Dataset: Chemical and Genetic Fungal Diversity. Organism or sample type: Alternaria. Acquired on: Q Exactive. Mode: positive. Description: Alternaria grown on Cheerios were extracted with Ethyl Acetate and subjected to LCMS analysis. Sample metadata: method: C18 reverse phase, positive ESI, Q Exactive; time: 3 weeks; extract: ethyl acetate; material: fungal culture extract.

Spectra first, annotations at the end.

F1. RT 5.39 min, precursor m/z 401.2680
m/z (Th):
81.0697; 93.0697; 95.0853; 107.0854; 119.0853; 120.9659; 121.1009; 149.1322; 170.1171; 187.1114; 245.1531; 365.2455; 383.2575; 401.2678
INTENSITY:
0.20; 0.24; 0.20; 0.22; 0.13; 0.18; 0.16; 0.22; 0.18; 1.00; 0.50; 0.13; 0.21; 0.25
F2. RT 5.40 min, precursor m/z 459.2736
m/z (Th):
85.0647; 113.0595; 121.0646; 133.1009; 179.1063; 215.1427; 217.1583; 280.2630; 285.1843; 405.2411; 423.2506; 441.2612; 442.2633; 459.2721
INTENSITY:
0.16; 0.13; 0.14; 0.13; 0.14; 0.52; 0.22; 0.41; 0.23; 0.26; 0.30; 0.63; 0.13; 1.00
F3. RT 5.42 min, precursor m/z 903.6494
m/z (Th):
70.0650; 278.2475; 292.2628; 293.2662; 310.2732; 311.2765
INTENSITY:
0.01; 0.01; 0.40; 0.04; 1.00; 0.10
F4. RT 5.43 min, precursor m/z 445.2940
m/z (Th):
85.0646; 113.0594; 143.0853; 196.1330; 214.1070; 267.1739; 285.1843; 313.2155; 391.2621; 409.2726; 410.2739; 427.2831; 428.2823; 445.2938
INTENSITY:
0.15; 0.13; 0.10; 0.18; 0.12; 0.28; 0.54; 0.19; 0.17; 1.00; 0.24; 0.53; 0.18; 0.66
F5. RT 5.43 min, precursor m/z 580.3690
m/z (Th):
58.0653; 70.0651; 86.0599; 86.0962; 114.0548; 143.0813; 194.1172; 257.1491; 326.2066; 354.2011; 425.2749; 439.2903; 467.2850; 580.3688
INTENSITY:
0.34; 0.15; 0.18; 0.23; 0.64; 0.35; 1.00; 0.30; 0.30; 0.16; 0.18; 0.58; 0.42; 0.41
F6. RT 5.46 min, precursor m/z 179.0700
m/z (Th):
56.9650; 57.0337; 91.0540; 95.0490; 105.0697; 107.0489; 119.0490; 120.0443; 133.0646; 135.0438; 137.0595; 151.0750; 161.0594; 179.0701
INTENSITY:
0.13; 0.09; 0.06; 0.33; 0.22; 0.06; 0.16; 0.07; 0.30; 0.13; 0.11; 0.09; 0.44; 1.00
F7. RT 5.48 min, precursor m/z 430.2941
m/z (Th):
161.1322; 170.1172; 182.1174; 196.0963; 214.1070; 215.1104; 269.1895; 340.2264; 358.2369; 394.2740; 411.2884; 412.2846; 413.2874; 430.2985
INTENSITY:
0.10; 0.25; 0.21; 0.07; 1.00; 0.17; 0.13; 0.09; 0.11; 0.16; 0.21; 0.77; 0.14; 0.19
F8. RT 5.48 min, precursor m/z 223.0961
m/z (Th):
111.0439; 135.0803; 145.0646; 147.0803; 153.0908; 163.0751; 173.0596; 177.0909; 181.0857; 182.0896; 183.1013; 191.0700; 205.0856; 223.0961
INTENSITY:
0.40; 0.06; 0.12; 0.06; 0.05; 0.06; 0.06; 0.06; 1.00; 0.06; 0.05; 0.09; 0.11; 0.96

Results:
F1 (401.2680): Composition C25H37O4+; not identified further.
Assigned peaks: 401.2678 C25H37O4+ (precursor) | 383.2575 C25H35O3+ (H2O lost) | 365.2455 C25H33O2+ (2 H2O lost) | 245.1531 C16H21O2+ | 187.1114 C13H15O+ | 149.1322 C11H17+ | 119.0853 C9H11+ | 107.0854 C8H11+ | 95.0853 C7H11+ | 93.0697 C7H9+ | 81.0697 C6H9+
F2 (459.2736): Composition C27H39O6+; not identified further.
Assigned peaks: 459.2721 C27H39O6+ (precursor) | 441.2612 C27H37O5+ (H2O lost) | 405.2411 C27H33O3+ (3 H2O lost) | 285.1843 C19H25O2+ | 217.1583 C15H21O+ | 215.1427 C15H19O+ | 179.1063 C11H15O2+ | 133.1009 C10H13+ | 121.0646 C8H9O+ | 113.0595 C6H9O2+ | 85.0647 C5H9O+
F3 (903.6494): Not annotated.
F4 (445.2940): Composition C27H41O5+; not identified further. Likely class: Steroids and steroid derivatives.
Assigned peaks: 445.2938 C27H41O5+ (precursor) | 427.2831 C27H39O4+ (H2O lost) | 409.2726 C27H37O3+ (2 H2O lost) | 391.2621 C27H35O2+ (3 H2O lost) | 313.2155 C21H29O2+ | 285.1843 C19H25O2+ | 267.1739 C19H23O+ | 143.0853 C11H11+ | 113.0594 C6H9O2+ | 85.0646 C5H9O+
F5 (580.3690): Composition C29H50N5O7+; not identified further. Likely class: Peptidomimetics.
Assigned peaks: 580.3688 C29H50N5O7+ (precursor) | 467.2850 C23H39N4O6+ | 439.2903 C22H39N4O5+ | 425.2749 C21H37N4O5+ | 354.2011 C17H28N3O5+ | 326.2066 C16H28N3O4+ | 257.1491 C12H21N2O4+ | 194.1172 C11H16NO2+ | 143.0813 C6H11N2O2+ | 114.0548 C5H8NO2+ | 86.0962 C5H12N+ | 86.0599 C4H8NO+ | 70.0651 C4H8N+ | 58.0653 C3H8N+
F6 (179.0700): Ion C10H11O3+, likely [M+H]+ of C10H10O3; structure open.
Assigned peaks: 179.0701 C10H11O3+ (precursor) | 161.0594 C10H9O2+ (H2O lost) | 151.0750 C9H11O2+ (CO lost) | 137.0595 C8H9O2+ (C2H2O lost) | 135.0438 C8H7O2+ (C2H4O lost) | 133.0646 C9H9O+ (CH2O2 lost) | 119.0490 C8H7O+ (C2H4O2 lost) | 107.0489 C7H7O+ (C3H4O2 lost) | 105.0697 C8H9+ (C2H2O3 lost) | 95.0490 C6H7O+ (C4H4O2 lost) | 91.0540 C7H7+ (C3H4O3 lost) | 57.0337 C3H5O+
F7 (430.2941): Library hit: CCC(C)c1c(O)c(C(=O)C2C3C(C)CC(C)CC3C=CC2C2(C)OC2C)c(O)n1C; C26H39NO4; [M+H]+.
Assigned peaks: 430.2985 C26H40NO4+ (precursor) | 412.2846 C26H38NO3+ (H2O lost) | 394.2740 C26H36NO2+ (2 H2O lost) | 358.2369 C22H32NO3+ (piece *C1C=CC2CC(C)CC(C)C2C1C(=O)c1c(O)c(C(C)CC)n(C)c1O) | 340.2264 C22H30NO2+ (C4H10O2 lost) | 214.1070 C10H16NO4+ | 196.0963 C10H14NO3+ (piece *C(=O)c1c(O)c(C(C)CC)n(C)c1O) | 182.1174 C10H16NO2+ | 170.1172 C9H16NO2+ (piece *c1c(O)c(C(C)CC)n(C)c1O) | 161.1322 C12H17+
F8 (223.0961): Composition C12H15O4+; not identified further.
Assigned peaks: 223.0961 C12H15O4+ (precursor) | 205.0856 C12H13O3+ (H2O lost) | 191.0700 C11H11O3+ (CH4O lost) | 181.0857 C10H13O3+ (C2H2O lost) | 177.0909 C11H13O2+ (CH2O2 lost) | 173.0596 C11H9O2+ (CH6O2 lost) | 163.0751 C10H11O2+ (C2H4O2 lost) | 153.0908 C9H13O2+ (C3H2O2 lost) | 147.0803 C10H11O+ (C2H4O3 lost) | 145.0646 C10H9O+ (C2H6O3 lost) | 135.0803 C9H11O+ (C3H4O3 lost) | 111.0439 C6H7O2+
